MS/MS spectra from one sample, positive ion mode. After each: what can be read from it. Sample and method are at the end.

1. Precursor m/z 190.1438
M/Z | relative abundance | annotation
60.0812 | 11 | C3H10N+
84.0808 | 4 | C5H10N+
84.9600 | 2 | 
85.0649 | 12 | C5H9O+
87.0442 | 3 | C4H7O2+
100.0755 | 2 | C5H10NO+ (loss of C4H10O2)
101.0598 | 3 | C5H9O2+ (loss of C4H11NO)
126.0913 | 7 | C7H12NO+ (loss of C2H8O2)
128.0705 | 10 | C6H10NO2+ (loss of C3H10O)
130.0862 | 6 | C6H12NO2+ (loss of C3H8O)
144.1018 | 6 | C7H14NO2+ (loss of C2H6O)
144.1382 | 18 | C8H18NO+ (loss of CH2O2)
167.0029 | 2 | 
167.9990 | 2 | 
184.0121 | 2 | 
185.0134 | 9 | 
186.0092 | 7 | 
190.1436 | 100 | C9H20NO3+ (precursor)
Call: The ion is C9H20NO3+. Confidence 0.99. Retention 0.3 min.

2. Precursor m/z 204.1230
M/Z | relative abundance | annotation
60.0812 | 18 | C3H10N+
85.0285 | 100 | C4H5O2+
144.1018 | 4 | C7H14NO2+ (loss of C2H4O2)
145.0496 | 14 | C6H9O4+ (loss of C3H9N)
146.0445 | 6 | C5H8NO4+ (loss of C4H10)
158.0813 | 5 | C7H12NO3+ (loss of C2H6O)
204.1228 | 36 | C9H18NO4+ (precursor)
Call: The ion is C9H18NO4+. Class: Carboxylic acids and derivatives. Confidence 1.00. Retention 0.3 min.

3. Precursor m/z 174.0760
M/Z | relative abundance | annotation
70.0654 | 6 | C4H8N+
82.0652 | 16 | C5H8N+ (loss of C2H4O4)
128.0705 | 100 | C6H10NO2+ (loss of CH2O2)
174.0760 | 23 | C7H12NO4+ (precursor)
Call: Likely formula C7H11NO4 ([M+H]+, ion C7H12NO4+). Class: Carboxylic acids and derivatives. Confidence 0.97. Retention 0.3 min.
Chance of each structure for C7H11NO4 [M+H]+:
- 2,6-Piperidinedicarboxylic acid, O=C(O)C1CCCC(C(=O)O)N1, p=0.14
- none of these, p=0.86

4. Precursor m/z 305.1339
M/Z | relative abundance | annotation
70.0655 | 6 | C4H8N+
84.0809 | 28 | C5H10N+
130.0864 | 17 | C6H12NO2+
147.1123 | 7 | C6H15N2O2+
149.0710 | 5 | C8H9N2O+
163.0864 | 15 | C9H11N2O+
173.0715 | 8 | C10H9N2O+
189.0653 | 4 | C10H9N2O2+
191.0809 | 29 | C10H11N2O2+
199.1086 | 5 | C9H15N2O3+
209.0918 | 17 | C10H13N2O3+ (loss of C2H8O4)
215.1026 | 6 | C9H15N2O4+ (loss of C3H6O3)
227.1029 | 27 | C10H15N2O4+ (loss of C2H6O3)
233.0911 | 13 | C12H13N2O3+ (loss of H8O4)
251.1029 | 5 | C12H15N2O4+ (loss of 3 H2O)
269.1125 | 14 | C12H17N2O5+ (loss of 2 H2O)
287.1242 | 29 | C12H19N2O6+ (loss of H2O)
305.1341 | 100 | C12H21N2O7+ (precursor)
Call: Likely formula C12H20N2O7 ([M+H]+, ion C12H21N2O7+). Class: Diazines. Confidence 0.98. Retention 0.3 min.
Chance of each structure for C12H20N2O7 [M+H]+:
- OCC(O)C(O)Cc1cncc(C(O)C(O)C(O)CO)n1, p=0.09
- Deoxyfructosazine, OCC(O)C(O)Cc1cnc(C(O)C(O)C(O)CO)cn1, p=0.05
- none of these, p=0.86

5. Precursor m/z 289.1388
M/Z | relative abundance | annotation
70.0653 | 6 | C4H8N+
84.0808 | 6 | C5H10N+
133.0758 | 5 | C8H9N2+
161.1071 | 3 | C10H13N2+
163.0865 | 6 | C9H11N2O+
175.0866 | 15 | C10H11N2O+
181.0968 | 5 | C9H13N2O2+
189.1022 | 10 | C11H13N2O+
191.0816 | 3 | C10H11N2O2+ (loss of C2H10O4)
193.0977 | 5 | C10H13N2O2+ (loss of C2H8O4)
199.1080 | 3 | C9H15N2O3+ (loss of C3H6O3)
205.0966 | 4 | C11H13N2O2+ (loss of CH8O4)
211.1075 | 4 | C10H15N2O3+ (loss of C2H6O3)
217.0970 | 17 | C12H13N2O2+ (loss of H8O4)
235.1077 | 8 | C12H15N2O3+ (loss of 3 H2O)
253.1185 | 10 | C12H17N2O4+ (loss of 2 H2O)
271.1282 | 22 | C12H19N2O5+ (loss of H2O)
289.1389 | 100 | C12H21N2O6+ (precursor)
Call: Likely formula C12H20N2O6 ([M+H]+, ion C12H21N2O6+). Class: Diazines. Confidence 0.91. Retention 0.3 min.
Chance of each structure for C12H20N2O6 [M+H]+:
- 4-[6-(2,3,4-trihydroxybutyl)pyrazin-2-yl]butane-1,2,3-triol, OCC(O)C(O)Cc1cncc(CC(O)C(O)CO)n1, p=0.08
- 4-[5-(2,3,4-trihydroxybutyl)pyrazin-2-yl]butane-1,2,3-triol, OCC(O)C(O)Cc1cnc(CC(O)C(O)CO)cn1 (in silico), p=0.06
- 1-[5-(3,4-dihydroxybutyl)pyrazin-2-yl]butane-1,2,3,4-tetrol, OCC(O)CCc1cnc(C(O)C(O)C(O)CO)cn1, p=0.05
- none of these, p=0.81

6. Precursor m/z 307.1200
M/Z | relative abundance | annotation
84.0808 | 19 | C5H10N+
122.0711 | 55 | C6H8N3+
144.0474 | 35 | C6H10NOS+
164.0818 | 100 | C8H10N3O+
289.1401 | 8 | 
Call: Likely formula C14H19N4O2S ([M]+, ion C14H19N4O2S+). Class: Diazines. Confidence 0.97. Retention 0.4 min.
Chance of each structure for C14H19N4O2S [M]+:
- CC(=O)Nc1nc(C)ncc1C[n+]1csc(CCO)c1C (in silico), p=0.20
- CC(=O)OCCc1sc[n+](Cc2cnc(C)nc2N)c1C, p=0.09
- CC(=O)Nc1ccc(C[n+]2csc(CCO)c2C)c(N)n1, p=0.03
- none of these, p=0.68

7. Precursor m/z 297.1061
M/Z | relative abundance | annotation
50.9565 | 7 | 
70.0654 | 9 | C4H8N+
84.0808 | 56 | C5H10N+
130.0858 | 11 | C6H12NO2+
136.0616 | 10 | 
151.0846 | 38 | C6H12N2NaO+
152.0685 | 14 | C6H11NNaO2+
163.0867 | 13 | C9H11N2O+
197.0901 | 76 | C7H14N2NaO3+
281.0767 | 9 | 
297.1043 | 100 | C11H18N2NaO6+ (precursor)
Call: Likely formula C11H18N2O6 ([M+Na]+, ion C11H18N2NaO6+). Class: Carboxylic acids and derivatives. Confidence 0.92. Retention 0.4 min.

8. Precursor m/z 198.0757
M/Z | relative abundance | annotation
70.0651 | 6 | C4H8N+
84.0809 | 12 | C5H10N+
92.9187 | 6 | 
108.0803 | 6 | C7H10N+ (loss of C2H2O4)
110.0600 | 9 | C6H8NO+ (loss of C3H4O3)
110.0708 | 11 | 
111.1164 | 5 | 
112.0393 | 8 | C5H6NO2+ (loss of C4H6O2)
124.0756 | 6 | C7H10NO+ (loss of C2H2O3)
126.0546 | 6 | C6H8NO2+ (loss of C3H4O2)
138.0554 | 8 | C7H8NO2+ (loss of C2H4O2)
152.0705 | 53 | C8H10NO2+ (loss of CH2O2)
152.0819 | 26 | 
163.0869 | 6 | 
174.9847 | 6 | 
179.1208 | 5 | 
180.0650 | 12 | C9H10NO3+ (loss of H2O)
198.0757 | 100 | C9H12NO4+ (precursor)
Call: The ion is C9H12NO4+. Confidence 1.00. Retention 0.4 min.

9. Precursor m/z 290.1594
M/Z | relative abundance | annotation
60.0813 | 22 | C3H10N+
83.0492 | 5 | C5H7O+
84.0809 | 5 | 
85.0286 | 100 | C4H5O2+
101.0597 | 14 | C5H9O2+
111.0439 | 49 | C6H7O2+
129.0544 | 28 | C6H9O3+
147.0650 | 15 | 
213.0754 | 25 | C10H13O5+ (loss of C3H11NO)
231.0864 | 16 | C10H15O6+ (loss of C3H9N)
290.1599 | 97 | C13H24NO6+ (precursor)
Call: [M+H]+ of CAR 6:1;O2, C13H23NO6; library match, given at the level the spectrum supports. Compound class: acylcarnitine. Retention 0.5 min.

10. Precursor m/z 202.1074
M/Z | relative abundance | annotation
54.9767 | 5 | 
69.0703 | 5 | C5H9+
70.0291 | 5 | C3H4NO+
72.0445 | 11 | C3H6NO+
74.0234 | 5 | C2H4NO2+
84.0812 | 7 | C5H10N+
84.9597 | 7 | 
85.0649 | 4 | C5H9O+
86.0965 | 8 | C5H12N+
95.0493 | 9 | C6H7O+
98.0238 | 10 | C4H4NO2+
100.0396 | 8 | C4H6NO2+
116.0336 | 18 | C4H6NO3+ (loss of C5H10O)
124.0756 | 28 | C7H10NO+ (loss of C2H6O3)
142.0863 | 42 | C7H12NO2+ (loss of C2H4O2)
156.1377 | 8 | 
184.0965 | 32 | C9H14NO3+ (loss of H2O)
202.1072 | 100 | C9H16NO4+ (precursor)
Call: The ion is C9H16NO4+. Class: Organooxygen compounds. Confidence 1.00. Retention 0.6 min.

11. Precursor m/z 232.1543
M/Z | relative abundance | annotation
60.0813 | 11 | C3H10N+
85.0285 | 100 | C4H5O2+
173.0807 | 13 | C8H13O4+ (loss of C3H9N)
232.1544 | 27 | C11H22NO4+ (precursor)
Call: CAR 4:0, C11H22NO4, [M]+ (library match). (acylcarnitine). Retention 0.6 min.

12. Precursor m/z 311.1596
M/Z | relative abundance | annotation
81.9405 | 6 | 
84.0810 | 12 | C5H10N+
130.0862 | 10 | C6H12NO2+
140.0705 | 13 | C7H10NO2+
193.9713 | 7 | 
260.9870 | 7 | 
311.1606 | 100 | C15H23N2O5+ (precursor)
Call: The ion is C15H23N2O5+. Class: Carboxylic acids and derivatives. Confidence 0.98. Retention 0.8 min.

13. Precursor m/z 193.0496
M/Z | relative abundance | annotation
58.0656 | 13 | 
84.9596 | 9 | 
133.0282 | 8 | C8H5O2+ (loss of C2H4O2)
135.0438 | 43 | C8H7O2+ (loss of C2H2O2)
193.0495 | 100 | C10H9O4+ (precursor)
Call: The ion is C10H9O4+. Confidence 0.99. Retention 1.4 min.
Chance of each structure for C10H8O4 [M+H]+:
- Isoscopoletin, COc1cc2oc(=O)ccc2cc1O, p=0.06
- COc1ccc2ccc(=O)oc2c1O, p=0.05
- none of these, p=0.89

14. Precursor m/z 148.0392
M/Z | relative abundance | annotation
65.0389 | 16 | C5H5+ (loss of C3HNO2)
89.9399 | 6 | 
92.0494 | 100 | C6H6N+ (loss of C2O2)
97.0075 | 12 | 
107.9504 | 7 | 
110.0599 | 31 | 
124.0149 | 6 | 
125.9611 | 12 | 
130.9663 | 15 | 
138.0547 | 16 | 
148.0392 | 84 | C8H6NO2+ (precursor)
Call: The ion is C8H6NO2+. Confidence 0.99. Retention 1.7 min.
Chance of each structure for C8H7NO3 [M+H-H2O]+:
- Formylanthranilic acid, O=CNc1ccccc1C(=O)O, p=0.24
- Isatinic acid, Nc1ccccc1C(=O)C(=O)O, p=0.03
- none of these, p=0.73

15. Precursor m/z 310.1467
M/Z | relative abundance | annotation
95.9795 | 5 | 
100.0216 | 14 | C4H6NS+
105.0007 | 7 | C3H5O2S+
146.0268 | 64 | C5H8NO2S+
150.9823 | 6 | 
310.1466 | 100 | C16H24NO3S+ (precursor)
Call: Likely formula C16H23NO3S ([M+H]+, ion C16H24NO3S+). Class: Carboxylic acids and derivatives. Confidence 0.98. Retention 1.9 min.
Chance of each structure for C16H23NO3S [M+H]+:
- CCC(C)(C)c1ccc(OCC2NC(C(=O)O)CS2)cc1, p=0.16
- Cc1ccc(C(C)(C)C)c(OCC2NC(C(=O)O)CS2)c1, p=0.04
- none of these, p=0.80

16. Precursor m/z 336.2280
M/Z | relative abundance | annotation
107.0489 | 11 | C7H7O+
121.0057 | 6 | 
148.0923 | 6 | 
206.1175 | 100 | C12H16NO2+
234.1241 | 13 | C12H16N3O2+
319.2003 | 9 | C18H27N2O3+ (loss of NH3)
336.2280 | 52 | C18H30N3O3+ (precursor)
Call: Likely formula C18H29N3O3 ([M+H]+, ion C18H30N3O3+). Class: Phenols. Confidence 0.94. Retention 2.0 min.
Chance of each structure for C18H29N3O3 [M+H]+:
- CC(=O)NCCCCNCCCNC(=O)CCc1ccc(O)cc1 (in silico), p=0.22
- none of these, p=0.78

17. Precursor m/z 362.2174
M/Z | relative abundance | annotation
60.0811 | 18 | C3H10N+
85.0285 | 49 | C4H5O2+
95.0855 | 50 | C7H11+
109.1010 | 7 | C8H13+
119.0856 | 2 | C9H11+
121.1011 | 3 | C9H13+
137.0961 | 27 | C9H13O+
139.0751 | 10 | C8H11O2+
144.1019 | 9 | C7H14NO2+
147.0805 | 2 | C10H11O+
155.1065 | 13 | C9H15O2+
165.0908 | 49 | C10H13O2+
183.1011 | 10 | C10H15O3+
201.1112 | 9 | C10H17O4+
239.1276 | 32 | 
285.1334 | 3 | C14H21O6+ (loss of C3H11NO)
362.2168 | 100 | C17H32NO7+ (precursor)
Call: Lipid CAR 10:1;O3 (C17H31NO7, [M+H]+); chains and positions are not fixed. Confidence 0.99. Retention 2.2 min.

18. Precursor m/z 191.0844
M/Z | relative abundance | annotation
72.0446 | 22 | C3H6NO+
78.0375 | 11 | C2H8NS+
102.0373 | 20 | C4H8NS+ (loss of C3H7NO2)
103.0212 | 59 | C4H7OS+ (loss of C3H8N2O)
114.0372 | 14 | C5H8NS+ (loss of C2H7NO2)
114.0549 | 100 | C5H8NO2+ (loss of C2H7NS)
120.0476 | 56 | C4H10NOS+ (loss of C3H5NO)
131.0634 | 11 | C5H11N2S+ (loss of C2H4O2)
132.0480 | 15 | C5H10NOS+ (loss of C2H5NO)
146.0601 | 18 | 
149.0744 | 46 | C5H13N2OS+ (loss of C2H2O)
174.0579 | 11 | C7H12NO2S+ (loss of NH3)
191.0849 | 37 | C7H15N2O2S+ (precursor)
Call: Likely formula C7H14N2O2S ([M+H]+, ion C7H15N2O2S+). Class: Carboxylic acids and derivatives. Confidence 0.90. Retention 2.5 min.
Chance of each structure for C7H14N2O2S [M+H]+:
- S-[2-(3-aminopropanoylamino)ethyl] ethanethioate, CC(=O)SCCNC(=O)CCN, p=0.38
- CC(=O)NCCC(=O)SCCN (in silico), p=0.04
- none of these, p=0.58

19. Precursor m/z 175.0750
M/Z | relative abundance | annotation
91.0543 | 11 | C7H7+ (loss of C4H4O2)
105.0699 | 19 | C8H9+ (loss of C3H2O2)
119.0851 | 5 | C9H11+ (loss of C2O2)
128.0613 | 3 | 
129.0696 | 7 | C10H9+ (loss of CH2O2)
131.0856 | 35 | C10H11+ (loss of CO2)
133.1011 | 14 | 
147.0804 | 5 | C10H11O+ (loss of CO)
147.1169 | 13 | 
157.1014 | 3 | 
160.0514 | 6 | C10H8O2+•
173.1570 | 3 | 
175.0753 | 100 | C11H11O2+ (precursor)
Call: The ion is C11H11O2+. Confidence 1.00. Retention 2.5 min.

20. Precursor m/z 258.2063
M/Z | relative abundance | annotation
70.0655 | 2 | C4H8N+
81.0702 | 2 | C6H9+
95.0854 | 3 | C7H11+
222.1849 | 10 | C14H24NO+ (loss of 2 H2O)
240.1957 | 43 | C14H26NO2+ (loss of H2O)
240.2183 | 2 | 
258.2063 | 100 | C14H28NO3+ (precursor)
Call: Likely formula C14H27NO3 ([M+H]+, ion C14H28NO3+). Confidence 0.94. Retention 2.7 min.
Chance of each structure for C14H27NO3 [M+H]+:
- CC1NC(CCCCCCCC(=O)O)CCC1O, p=0.21
- none of these, p=0.79

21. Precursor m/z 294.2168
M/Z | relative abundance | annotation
72.0810 | 61 | C4H10N+
107.0492 | 11 | 
149.0598 | 5 | C9H9O2+
206.1176 | 100 | C12H16NO2+ (loss of C4H12N2)
223.1441 | 10 | C12H19N2O2+ (loss of C4H9N)
277.1908 | 27 | C16H25N2O2+ (loss of NH3)
294.2171 | 29 | C16H28N3O2+ (precursor)
Call: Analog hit: a known compound | NCCCCNCCCNC(=O)C=Cc1ccccc1 | [M+H]+ | delta +18.0106 | +H2O. 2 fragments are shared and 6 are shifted. That gives C16H28N3O2+. Probably water added: a hydrated form, or a less dehydrated ion of the same compound; the site is not known. Treat the relationship as a lead only. Retention 2.8 min.

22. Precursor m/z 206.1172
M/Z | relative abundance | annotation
100.0757 | 5 | C5H10NO+
107.0491 | 50 | C7H7O+ (loss of C5H9NO)
149.0599 | 10 | C9H9O2+ (loss of C3H7N)
206.1179 | 100 | C12H16NO2+ (precursor)
Call: The ion is C12H16NO2+. Confidence 0.99. Retention 2.8 min.

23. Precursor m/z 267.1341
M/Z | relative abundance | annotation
69.0700 | 7 | C5H9+
100.0755 | 13 | C5H10NO+
119.9576 | 6 | 
121.0853 | 5 | C5H13O3+
136.1191 | 6 | 
147.0551 | 6 | C8H7N2O+
166.0501 | 9 | C8H8NO3+
178.1230 | 51 | C11H16NO+ (loss of C2H3NO3)
222.1128 | 100 | C12H16NO3+ (loss of CH3NO)
224.1289 | 44 | C12H18NO3+ (loss of HNCO)
249.1231 | 24 | C13H17N2O3+ (loss of H2O)
250.1075 | 34 | C13H16NO4+ (loss of NH3)
Call: Ion formula probably C13H19N2O4+. Confidence 0.60. Retention 2.8 min.

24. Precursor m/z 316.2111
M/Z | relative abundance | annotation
72.9356 | 5 | 
81.0700 | 47 | C6H9+
85.0286 | 6 | C4H5O2+
91.9130 | 9 | 
99.0805 | 100 | C6H11O+
104.1313 | 5 | 
130.0435 | 6 | 
148.1116 | 5 | C10H14N+
173.1167 | 7 | C9H17O3+
188.7982 | 6 | 
237.8381 | 7 | 
316.2125 | 70 | C16H30NO5+ (precursor)
Call: The ion is C16H30NO5+. Confidence 0.99. Retention 2.9 min.

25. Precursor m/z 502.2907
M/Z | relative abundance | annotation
72.0811 | 47 | C4H10N+
137.0595 | 32 | C8H9O2+
179.0701 | 10 | C10H11O3+
235.1447 | 16 | C13H19N2O2+
236.1280 | 100 | C13H18NO3+
502.2901 | 38 | C27H40N3O6+ (precursor)
Call: Likely formula C27H39N3O6 ([M+H]+, ion C27H40N3O6+). Class: Phenols. Confidence 0.99. Retention 2.9 min.
Chance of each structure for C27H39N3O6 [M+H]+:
- COc1cc(CCC(=O)NCCCCNCCCNC(=O)CCc2ccc(O)c(OC)c2)ccc1O (in silico), p=0.16
- COc1ccc(CCC(=O)NCCCCNCCCNC(=O)CCc2ccc(OC)c(O)c2)cc1O (in silico), p=0.03
- none of these, p=0.81

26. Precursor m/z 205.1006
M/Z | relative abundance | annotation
57.0339 | 15 | C3H5O+
72.0447 | 8 | C3H6NO+
78.0372 | 5 | C2H8NS+
84.9599 | 6 | 
102.0376 | 13 | C4H8NS+
114.0371 | 6 | C5H8NS+ (loss of C3H9NO2)
117.0368 | 9 | C5H9OS+ (loss of C3H8N2O)
120.0474 | 7 | C4H10NOS+ (loss of C4H7NO)
128.0705 | 100 | C6H10NO2+ (loss of C2H7NS)
132.0475 | 16 | C5H10NOS+ (loss of C3H7NO)
145.0648 | 7 | 
145.1010 | 5 | 
149.0741 | 30 | C5H13N2OS+ (loss of C3H4O)
159.1174 | 5 | 
175.0752 | 17 | 
187.0756 | 5 | 
188.0716 | 5 | 
205.1027 | 11 | C8H17N2O2S+ (precursor)
Call: Likely formula C8H16N2O2S ([M+H]+, ion C8H17N2O2S+). Class: Carboxylic acids and derivatives. Confidence 0.91. Retention 3.0 min.
Chance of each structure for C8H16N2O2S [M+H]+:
- CCC(=O)NCCC(=O)NCCS (in silico), p=0.10
- none of these, p=0.90

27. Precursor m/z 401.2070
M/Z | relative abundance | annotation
72.0811 | 92 | C4H10N+
89.1076 | 8 | C4H13N2+
107.0493 | 26 | C7H7O+
123.0439 | 30 | C7H7O2+
149.0601 | 12 | C9H9O2+
165.0553 | 11 | C9H9O3+
169.1232 | 7 | C10H17O2+
200.9162 | 7 | 
220.1332 | 100 | C13H18NO2+
236.1282 | 87 | C13H18NO3+
237.1389 | 7 | C16H17N2+
237.1596 | 64 | C13H21N2O2+
253.1543 | 69 | C13H21N2O3+
401.2088 | 33 | C22H29N2O5+ (precursor)
Call: Likely formula C22H28N2O5 ([M+H]+, ion C22H29N2O5+). Class: Phenols. Confidence 0.98. Retention 3.0 min.
Chance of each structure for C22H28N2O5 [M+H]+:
- O=C(CCc1ccc(O)cc1)NCCCCNC(=O)CCc1ccc(O)c(O)c1 (in silico), p=0.21
- none of these, p=0.79

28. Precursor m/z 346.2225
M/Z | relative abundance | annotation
60.0812 | 14 | C3H10N+
85.0284 | 100 | C4H5O2+
97.1012 | 5 | C7H13+
111.1168 | 5 | C8H15+
139.1117 | 22 | C9H15O+
144.1021 | 5 | C7H14NO2+
157.1222 | 7 | C9H17O2+
241.1432 | 57 | C13H21O4+
287.1484 | 6 | C14H23O6+ (loss of C3H9N)
346.2222 | 69 | C17H32NO6+ (precursor)
Call: [M+H]+ of CAR 10:1;O2, C17H31NO6 (rule-based lipid annotation). Retention 3.1 min.

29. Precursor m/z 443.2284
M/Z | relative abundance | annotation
60.0560 | 13 | 
72.0810 | 76 | C4H10N+
97.0758 | 10 | C5H9N2+
107.0490 | 9 | C7H7O+
114.1026 | 96 | C5H12N3+
126.0701 | 7 | 
131.1293 | 39 | C5H15N4+
225.0914 | 24 | C15H13O2+
267.1031 | 10 | C20H13N+•
322.1670 | 6 | 
443.2286 | 100 | C23H31N4O5+ (precursor)
Call: Likely formula C23H30N4O5 ([M+H]+, ion C23H31N4O5+). Confidence 0.97. Retention 3.1 min.

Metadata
Source: Mus musculus
Acquired on: Q Exactive
Study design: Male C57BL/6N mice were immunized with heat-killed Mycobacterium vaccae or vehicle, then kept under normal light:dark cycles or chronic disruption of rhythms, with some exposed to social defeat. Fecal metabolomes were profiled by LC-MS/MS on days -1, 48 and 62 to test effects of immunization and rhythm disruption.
Time: day -1
Latitude and longitude as deposited: 40.10 N, 107.25 W
Method: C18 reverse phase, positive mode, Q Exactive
Social defeat: SHC
Setting: chronic disruption of rhythms
Treatment: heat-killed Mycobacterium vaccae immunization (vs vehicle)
Strain: C57BL/6N
Material: feces
Project: ONR Primary - Stool
